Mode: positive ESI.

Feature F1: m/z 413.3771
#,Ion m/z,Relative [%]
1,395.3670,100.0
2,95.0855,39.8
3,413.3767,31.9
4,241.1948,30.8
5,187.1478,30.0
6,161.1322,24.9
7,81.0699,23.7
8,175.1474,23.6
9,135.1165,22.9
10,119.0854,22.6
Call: Composition C29H49O+; not identified further. Estimated probability 0.99. Elutes at 8.9 min.
Assigned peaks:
- m/z 81.0699 C6H9+
- m/z 95.0855 C7H11+
- m/z 119.0854 C9H11+
- m/z 135.1165 C10H15+
- m/z 161.1322 C12H17+
- m/z 175.1474 C13H19+
- m/z 187.1478 C14H19+
- m/z 241.1948 C18H25+
- m/z 395.3670 C29H47+
- m/z 413.3767 precursor
Possible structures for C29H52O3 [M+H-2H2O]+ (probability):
- CCC(CCC(C)C1CCC2C3CC(O)C4(O)CC(O)CCC4(C)C3CCC12C)C(C)C: 0.06
- CCC(CCC(C)C1CCC2C3C(O)CC4(O)CC(O)CCC4(C)C3CCC12C)C(C)C: 0.04
- other: 0.90

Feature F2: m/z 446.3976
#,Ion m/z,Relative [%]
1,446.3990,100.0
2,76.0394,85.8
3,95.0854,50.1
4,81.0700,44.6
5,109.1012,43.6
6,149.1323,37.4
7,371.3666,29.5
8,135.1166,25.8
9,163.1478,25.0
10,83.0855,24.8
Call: C29H51NO2, [M+H]+, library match (level 2). SMILES CC(C)CCCC(C)C1CCC2C3CCC4CC(NCC(=O)O)CCC4(C)C3CCC12C. Elutes at 9.0 min.
Assigned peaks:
- m/z 76.0394 C2H6NO2+
- m/z 81.0700 C6H9+
- m/z 83.0855 C6H11+
- m/z 95.0854 C7H11+
- m/z 109.1012 C8H13+
- m/z 135.1166 C10H15+
- m/z 149.1323 C11H17+
- m/z 163.1478 C12H19+
- m/z 371.3666 C27H47+ (*C1CCC2(C)C(CCC3C2CCC2(C)C(C(C)CCCC(C)C)CCC32)C1)
- m/z 446.3990 precursor

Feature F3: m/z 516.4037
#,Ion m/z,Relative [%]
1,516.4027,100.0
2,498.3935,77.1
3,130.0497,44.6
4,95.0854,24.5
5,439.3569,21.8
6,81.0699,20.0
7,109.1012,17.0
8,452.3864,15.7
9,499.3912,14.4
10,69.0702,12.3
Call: Composition C32H54NO4+; not identified further. Estimated probability 0.97. Elutes at 8.9 min.
Assigned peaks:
- m/z 69.0702 C5H9+
- m/z 81.0699 C6H9+
- m/z 95.0854 C7H11+
- m/z 109.1012 C8H13+
- m/z 130.0497 C5H8NO3+
- m/z 439.3569 C30H47O2+
- m/z 498.3935 C32H52NO3+
- m/z 516.4027 precursor

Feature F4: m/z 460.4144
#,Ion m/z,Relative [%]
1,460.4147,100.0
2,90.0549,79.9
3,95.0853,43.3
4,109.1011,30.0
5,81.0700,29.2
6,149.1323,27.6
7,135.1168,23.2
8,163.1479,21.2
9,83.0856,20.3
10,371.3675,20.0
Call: C30H54NO2+; most likely C30H53NO2 as [M+H]+. No structure assigned. Likely class: Steroids and steroid derivatives. Estimated probability 0.87. Elutes at 8.9 min.
Assigned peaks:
- m/z 81.0700 C6H9+
- m/z 83.0856 C6H11+
- m/z 90.0549 C3H8NO2+
- m/z 95.0853 C7H11+
- m/z 109.1011 C8H13+
- m/z 135.1168 C10H15+
- m/z 149.1323 C11H17+
- m/z 163.1479 C12H19+
- m/z 371.3675 C27H47+
- m/z 460.4147 precursor
Possible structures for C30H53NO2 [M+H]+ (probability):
- CC(C)CCCC(C)C1CCC2C3CCC4CC(NC(C)C(=O)O)CCC4(C)C3CCC12C: 0.10
- CC(C)CCCC(C)C1CCC2C3CCC4CC(NCCC(=O)O)CCC4(C)C3CCC12C (in silico): 0.08
- CC(C)CCCC(C)C1CCC2C3CCC4CC(OC(=O)CCN)CCC4(C)C3CCC12C (in silico): 0.06
- other: 0.76

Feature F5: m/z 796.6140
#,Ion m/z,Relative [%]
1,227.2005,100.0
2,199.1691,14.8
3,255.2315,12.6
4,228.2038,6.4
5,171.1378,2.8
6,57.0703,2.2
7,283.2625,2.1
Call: C42H86NO12+; most likely C42H82O12 as [M+NH4]+. No structure assigned. Estimated probability 0.95. Elutes at 9.3 min.
Assigned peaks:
- m/z 199.1691 C12H23O2+
- m/z 227.2005 C14H27O2+
- m/z 255.2315 C16H31O2+
Possible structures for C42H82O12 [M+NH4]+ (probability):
- CCCCCCCCCCCC(=O)OCCOCCOCCOCCOCCOCCOCCOCCOCCOC(=O)CCCCCCCCCCC: 0.44
- CCCCCCCCCCCCCC(=O)OCCOCCOCCOCCOCCOCCOCCOCCOCCOC(=O)CCCCCCCCC (in silico): 0.06
- other: 0.50

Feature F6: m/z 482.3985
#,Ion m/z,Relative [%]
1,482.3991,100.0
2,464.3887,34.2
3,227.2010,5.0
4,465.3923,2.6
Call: Tentative composition C32H52NO2+. Estimated probability 0.87. Elutes at 9.5 min.
Assigned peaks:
- m/z 227.2010 C14H27O2+
- m/z 464.3887 C32H50NO+
- m/z 482.3991 precursor

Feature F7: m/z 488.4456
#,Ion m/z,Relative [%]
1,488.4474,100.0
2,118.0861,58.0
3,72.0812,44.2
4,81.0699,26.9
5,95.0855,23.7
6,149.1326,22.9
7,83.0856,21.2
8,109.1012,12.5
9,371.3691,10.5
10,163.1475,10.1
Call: C32H58NO2+; most likely C32H57NO2 as [M+H]+. No structure assigned. Estimated probability 0.95. Elutes at 9.2 min.
Assigned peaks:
- m/z 72.0812 C4H10N+
- m/z 81.0699 C6H9+
- m/z 83.0856 C6H11+
- m/z 95.0855 C7H11+
- m/z 109.1012 C8H13+
- m/z 118.0861 C5H12NO2+
- m/z 149.1326 C11H17+
- m/z 163.1475 C12H19+
- m/z 488.4474 precursor
Possible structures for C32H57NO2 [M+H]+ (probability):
- CC(C)CCCC(C)C1CCC2C3CCC4CC(NC(C(=O)O)C(C)C)CCC4(C)C3CCC12C: 0.15
- CCCC(NC1CCC2(C)C(CCC3C2CCC2(C)C(C(C)CCCC(C)C)CCC32)C1)C(=O)O (in silico): 0.03
- other: 0.82

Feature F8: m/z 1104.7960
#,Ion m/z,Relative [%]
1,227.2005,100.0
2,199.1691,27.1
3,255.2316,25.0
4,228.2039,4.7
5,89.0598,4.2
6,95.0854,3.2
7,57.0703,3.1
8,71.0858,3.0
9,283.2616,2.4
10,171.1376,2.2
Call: No annotation. Elutes at 9.1 min.

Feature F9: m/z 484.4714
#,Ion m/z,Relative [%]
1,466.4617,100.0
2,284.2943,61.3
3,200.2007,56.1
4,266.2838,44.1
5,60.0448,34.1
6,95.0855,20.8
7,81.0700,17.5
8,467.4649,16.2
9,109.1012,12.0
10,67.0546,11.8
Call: C30H62NO3+; most likely C30H61NO3 as [M+H]+. No structure assigned. Estimated probability 0.99. Elutes at 9.4 min.
Assigned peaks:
- m/z 60.0448 C2H6NO+
- m/z 67.0546 C5H7+
- m/z 81.0700 C6H9+
- m/z 95.0855 C7H11+
- m/z 109.1012 C8H13+
- m/z 200.2007 C12H26NO+
- m/z 266.2838 C18H36N+
- m/z 284.2943 C18H38NO+
- m/z 466.4617 C30H60NO2+

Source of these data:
Organism: Homo sapiens
Mass spectrometer: Q Exactive
Study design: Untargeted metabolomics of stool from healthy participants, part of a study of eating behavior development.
Clinical group: healthy
Method: C18 RP-UHPLC, Q Exactive, positive mode
Extract: ethanol-water (9:1)
Material: stool
Study: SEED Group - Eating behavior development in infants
